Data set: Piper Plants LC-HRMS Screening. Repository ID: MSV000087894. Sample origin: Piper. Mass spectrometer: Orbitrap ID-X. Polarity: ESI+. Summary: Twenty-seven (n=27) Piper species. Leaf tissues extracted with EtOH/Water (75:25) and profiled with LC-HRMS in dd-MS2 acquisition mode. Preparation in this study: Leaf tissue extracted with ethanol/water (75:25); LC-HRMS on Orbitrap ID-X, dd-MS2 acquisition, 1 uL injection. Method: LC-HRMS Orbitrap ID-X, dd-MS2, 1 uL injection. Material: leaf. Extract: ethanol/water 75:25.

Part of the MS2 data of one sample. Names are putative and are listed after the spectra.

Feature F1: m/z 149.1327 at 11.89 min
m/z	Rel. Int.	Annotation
53.039	0.05	C4H5+ loss of C7H12
55.054	0.36	C4H7+ loss of C7H10
65.038	0.15	C5H5+ loss of C6H12
67.054	0.14	C5H7+ loss of C6H10
69.070	0.25	C5H9+ loss of C6H8
77.038	0.08	C6H5+ loss of C5H12
79.054	0.53	C6H7+ loss of C5H10
81.070	0.48	C6H9+ loss of C5H8
91.054	0.55	C7H7+ loss of C4H10
93.070	1.00	C7H9+ loss of C4H8
95.049	0.26
95.085	0.06	C7H11+ loss of C4H6
105.070	0.20	C8H9+ loss of C3H8
107.085	0.54	C8H11+ loss of C3H6
109.064	0.08
121.028	0.04
121.101	0.16	C9H13+ loss of C2H4
149.133	0.03	precursor
Feature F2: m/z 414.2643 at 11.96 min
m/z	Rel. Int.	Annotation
67.054	0.04
69.070	0.15	C5H9+
84.081	0.13	C5H10N+
86.096	0.38	C5H12N+
93.070	0.03
98.096	0.21	C6H12N+
103.054	0.04	C8H7+
112.076	0.46	C6H10NO+
121.102	0.03
131.049	0.25	C9H7O+
135.044	1.00	C8H7O2+
145.064	0.03
152.107	0.03
154.123	0.06	C9H16NO+
161.060	0.23	C10H9O2+
175.076	0.07	C11H11O2+
187.074	0.03
396.255	0.18	C25H34NO3+ loss of H2O
Feature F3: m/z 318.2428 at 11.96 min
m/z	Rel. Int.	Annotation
67.054	0.05	C5H7+
70.065	0.10	C4H8N+
72.081	1.00	C4H10N+
79.054	0.10	C6H7+
81.070	0.09	C6H9+
91.054	0.09	C7H7+
93.070	0.09	C7H9+
95.086	0.09	C7H11+
98.060	0.44	C5H8NO+
107.049	0.15	C7H7O+
117.070	0.05	C9H9+
119.085	0.11	C9H11+
121.101	0.06	C9H13+
131.086	0.07	C10H11+
137.096	0.39	C9H13O+
145.101	0.06	C11H13+
147.080	0.05	C10H11O+
163.111	0.05	C11H15O+

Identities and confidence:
F1 (149.1327): Composition C11H17+; not identified further.
F2 (414.2643): Composition C25H36NO4+; not identified further. Likely class: Benzodioxoles.
F3 (318.2428): Ion C20H32NO2+, likely [M+H]+ of C20H31NO2; structure open. Likely class: Pyrrolidines.
